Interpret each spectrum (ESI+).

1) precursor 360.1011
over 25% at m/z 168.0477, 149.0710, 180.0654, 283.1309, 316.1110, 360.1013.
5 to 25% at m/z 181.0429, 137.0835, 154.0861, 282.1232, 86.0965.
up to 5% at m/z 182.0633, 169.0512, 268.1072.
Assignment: The ion is C17H18N3O4S+. Class: Benzimidazoles. tR 178 s.
Peak assignments: 86.0965 C5H12N+; 137.0835 C8H11NO+•; 149.0710 C8H9N2O+; 154.0861 C8H12NO2+; 168.0477 C8H10NOS+ (C9H8N2O3 lost); 180.0654 C9H10NO3+ (C8H8N2OS lost); 181.0429 C8H9N2OS+ (C9H9NO3 lost); 182.0633 C9H12NOS+ (C8H6N2O3 lost); 268.1072 C15H14N3O2+ (C2H4O2S lost); 282.1232 C16H16N3O2+ (CH2O2S lost); 283.1309 C16H17N3O2+•; 316.1110 C16H18N3O2S+ (CO2 lost); 360.1013 precursor

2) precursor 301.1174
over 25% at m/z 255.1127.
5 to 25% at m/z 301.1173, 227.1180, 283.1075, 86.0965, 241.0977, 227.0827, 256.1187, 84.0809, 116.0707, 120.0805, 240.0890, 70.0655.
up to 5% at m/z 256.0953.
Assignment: C16H17N2O4+; most likely C16H16N2O4 as [M+H]+. No structure assigned. tR 179 s.
Peak assignments: 70.0655 C4H8N+; 84.0809 C5H10N+; 116.0707 C5H10NO2+ (C11H7NO2 lost); 120.0805 C8H10N+ (C8H7NO4 lost); 227.1180 C14H15N2O+ (C2H2O3 lost); 241.0977 C14H13N2O2+ (C2H4O2 lost); 255.1127 C15H15N2O2+ (CH2O2 lost); 283.1075 C16H15N2O3+ (H2O lost); 301.1173 precursor

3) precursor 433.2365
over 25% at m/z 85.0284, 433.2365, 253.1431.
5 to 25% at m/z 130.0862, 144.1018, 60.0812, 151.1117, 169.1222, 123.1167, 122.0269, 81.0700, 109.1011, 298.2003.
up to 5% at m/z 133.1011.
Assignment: C20H37N2O6S+; most likely C20H36N2O6S as [M+H]+. No structure assigned. tR 179 s.
Ranked candidates for C20H36N2O6S [M+H]+: 0.14 CCCCCC=CC(CC(=O)OC(CC(=O)[O-])C[N+](C)(C)C)SCC(N)C(=O)O (in silico); 0.03 CCCCCC=CC(CC(=O)OC(CCC(=O)[O-])[N+](C)(C)C)SCC(N)C(=O)O (in silico); 0.83 none of these
Peak assignments: 60.0812 C3H10N+; 81.0700 C6H9+; 85.0284 C4H5O2+; 109.1011 C8H13+; 122.0269 C3H8NO2S+; 123.1167 C9H15+; 130.0862 C6H12NO2+; 133.1011 C10H13+; 144.1018 C7H14NO2+; 151.1117 C10H15O+; 169.1222 C10H17O2+; 253.1431 C14H21O4+ (C6H16N2O2S lost); 298.2003 C16H28NO4+ (C4H9NO2S lost); 433.2365 precursor

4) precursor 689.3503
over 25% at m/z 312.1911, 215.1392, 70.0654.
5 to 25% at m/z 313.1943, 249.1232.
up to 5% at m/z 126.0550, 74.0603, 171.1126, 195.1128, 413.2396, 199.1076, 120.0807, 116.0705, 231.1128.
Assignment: C33H49N6O10+; most likely C33H48N6O10 as [M+H]+. No structure assigned. Class: Polypeptides. tR 180 s.
Ranked candidates for C33H48N6O10 [M+H]+: 0.21 CC(C)C(NC(=O)C1CCCN1C(=O)C1CCCN1C(=O)C(NC(=O)C(Cc1ccccc1)NC(=O)C(N)CCC(=O)O)C(C)O)C(=O)O (in silico); 0.79 none of these
Peak assignments: 70.0654 C4H8N+; 74.0603 C3H8NO+; 126.0550 C6H8NO2+; 171.1126 C8H15N2O2+; 215.1392 C10H19N2O3+; 249.1232 C13H17N2O3+; 312.1911 C15H26N3O4+

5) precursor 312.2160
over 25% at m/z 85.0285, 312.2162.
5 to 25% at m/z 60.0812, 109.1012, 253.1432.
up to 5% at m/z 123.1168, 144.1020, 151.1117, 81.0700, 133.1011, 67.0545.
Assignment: Level 3: CAR 10:2 | C17H29NO4 | [M+H]+. The chain is known only by its carbons and double bonds. tR 180 s.
Peak assignments: 60.0812 C3H10N+; 85.0285 C4H5O2+; 109.1012 C8H13+; 253.1432 C14H21O4+ (C3H9N lost); 312.2162 precursor

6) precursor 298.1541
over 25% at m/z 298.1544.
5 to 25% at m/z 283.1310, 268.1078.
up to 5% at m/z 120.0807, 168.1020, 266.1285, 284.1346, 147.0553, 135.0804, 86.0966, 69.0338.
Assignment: C17H20N3O2+; most likely C17H19N3O2 as [M+H]+. No structure assigned. tR 181 s.
Ranked candidates for C17H19N3O2 [M+H]+: 0.52 COc1ccc2nc(Cc3ncc(C)c(OC)c3C)[nH]c2c1; 0.16 C=C1C(C)=C(OC)C(C)=CN1c1nc2ccc(OC)cc2[nH]1; 0.04 COc1ccc2c(c1)=NC(C)(c1ncc(C)c(OC)c1C)N=2; 0.28 none of these
Peak assignments: 69.0338 C4H5O+; 86.0966 C5H12N+; 120.0807 C8H10N+ (C9H10N2O2 lost); 135.0804 C9H11O+ (C8H9N3O lost); 147.0553 C8H7N2O+ (C9H13NO lost); 168.1020 C9H14NO2+ (C8H6N2 lost); 266.1285 C16H16N3O+ (CH4O lost); 268.1078 C15H14N3O2+ (C2H6 lost); 283.1310 C16H17N3O2+•; 298.1544 precursor

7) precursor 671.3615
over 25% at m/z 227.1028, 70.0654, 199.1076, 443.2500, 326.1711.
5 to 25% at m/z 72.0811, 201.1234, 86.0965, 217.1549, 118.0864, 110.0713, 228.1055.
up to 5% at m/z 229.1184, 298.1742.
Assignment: C30H51N6O11+; most likely C30H50N6O11 as [M+H]+. No structure assigned. Class: Polypeptides. tR 182 s.
Peak assignments: 70.0654 C4H8N+; 72.0811 C4H10N+; 86.0965 C5H12N+; 110.0713 C5H8N3+; 118.0864 C5H12NO2+; 199.1076 C9H15N2O3+; 201.1234 C9H17N2O3+; 217.1549 C10H21N2O3+; 227.1028 C10H15N2O4+; 229.1184 C10H17N2O4+; 326.1711 C15H24N3O5+

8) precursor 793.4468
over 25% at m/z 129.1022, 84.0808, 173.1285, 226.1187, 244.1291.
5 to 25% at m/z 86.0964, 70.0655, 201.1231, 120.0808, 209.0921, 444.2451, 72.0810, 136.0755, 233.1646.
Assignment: C37H61N8O11+; most likely C37H60N8O11 as [M+H]+. No structure assigned. tR 183 s.
Peak assignments: 70.0655 C4H8N+; 72.0810 C4H10N+; 84.0808 C5H10N+; 86.0964 C5H12N+; 120.0808 C8H10N+; 129.1022 C6H13N2O+; 136.0755 C8H10NO+; 173.1285 C8H17N2O2+; 201.1231 C9H17N2O3+; 209.0921 C10H13N2O3+; 226.1187 C10H16N3O3+; 233.1646 C14H21N2O+; 244.1291 C10H18N3O4+

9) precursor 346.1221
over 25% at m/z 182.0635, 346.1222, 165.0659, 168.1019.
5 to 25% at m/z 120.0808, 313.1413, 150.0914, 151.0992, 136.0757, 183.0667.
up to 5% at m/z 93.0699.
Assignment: The ion is C17H20N3O3S+. Class: Benzimidazoles. tR 186 s.
Peak assignments: 120.0808 C8H10N+; 136.0757 C8H10NO+; 150.0914 C9H12NO+ (C8H8N2O2S lost); 165.0659 C8H9N2O2+ (C9H11NOS lost); 168.1019 C9H14NO2+ (C8H6N2OS lost); 182.0635 C9H12NOS+ (C8H8N2O2 lost); 313.1413 C17H19N3O3+•; 346.1222 precursor

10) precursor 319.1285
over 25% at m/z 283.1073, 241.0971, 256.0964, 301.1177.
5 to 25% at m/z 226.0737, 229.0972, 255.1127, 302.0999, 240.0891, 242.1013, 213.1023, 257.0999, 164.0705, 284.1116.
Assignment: C16H19N2O5+; most likely C16H18N2O5 as [M+H]+. No structure assigned. tR 186 s.
Ranked candidates for C16H18N2O5 [M+H]+: 0.19 C=CC1=C(C)C(=O)NC1(O)C=C1NC(=O)C(CCC(=O)O)=C1C; 0.08 C=CC1=C(C)C(=O)NC1=CC1(O)NC(=O)C(CCC(=O)O)=C1C; 0.06 C=CC1=C(C)C(O)(C=C2NC(=O)C(CCC(=O)O)=C2C)NC1=O; 0.67 none of these
Peak assignments: 164.0705 C9H10NO2+ (C7H9NO3 lost); 213.1023 C13H13N2O+ (C3H6O4 lost); 226.0737 C13H10N2O2+•; 229.0972 C13H13N2O2+ (C3H6O3 lost); 241.0971 C14H13N2O2+ (C2H6O3 lost); 255.1127 C15H15N2O2+ (CH2O2 + H2O lost); 256.0964 C15H14NO3+ (CH5NO2 lost); 283.1073 C16H15N2O3+ (2 H2O lost); 301.1177 C16H17N2O4+ (H2O lost)

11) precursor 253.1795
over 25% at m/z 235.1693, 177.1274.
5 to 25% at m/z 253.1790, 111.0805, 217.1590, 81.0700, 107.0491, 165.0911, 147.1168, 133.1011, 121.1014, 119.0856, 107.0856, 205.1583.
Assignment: C15H25O3+; most likely C15H24O3 as [M+H]+. No structure assigned. tR 187 s.
Peak assignments: 81.0700 C6H9+ (C9H16O3 lost); 107.0491 C7H7O+ (C8H18O2 lost); 107.0856 C8H11+ (C7H14O3 lost); 111.0805 C7H11O+ (C8H14O2 lost); 119.0856 C9H11+ (C6H14O3 lost); 121.1014 C9H13+ (C6H12O3 lost); 133.1011 C10H13+ (C5H12O3 lost); 147.1168 C11H15+ (C4H10O3 lost); 165.0911 C10H13O2+ (C5H12O lost); 177.1274 C12H17O+ (C3H8O2 lost); 205.1583 C14H21O+ (CH4O2 lost); 217.1590 C15H21O+ (2 H2O lost); 235.1693 C15H23O2+ (H2O lost); 253.1790 precursor

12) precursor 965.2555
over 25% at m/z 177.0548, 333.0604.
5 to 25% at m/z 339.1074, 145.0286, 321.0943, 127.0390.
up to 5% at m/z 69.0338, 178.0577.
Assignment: The ion is C43H49O25+. Class: Flavonoids. tR 188 s.
Peak assignments: 69.0338 C4H5O+; 127.0390 C6H7O3+; 145.0286 C9H5O2+; 177.0548 C10H9O3+; 333.0604 C16H13O8+; 339.1074 C16H19O8+

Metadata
Source: Homo sapiens
Acquired on: Q Exactive
Preparation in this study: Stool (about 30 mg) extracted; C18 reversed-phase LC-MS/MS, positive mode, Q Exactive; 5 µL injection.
Clinical group: inflammatory bowel disease
Method: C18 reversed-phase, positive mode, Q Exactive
Material: feces
Project: SEED - Hyperbaric
Accession: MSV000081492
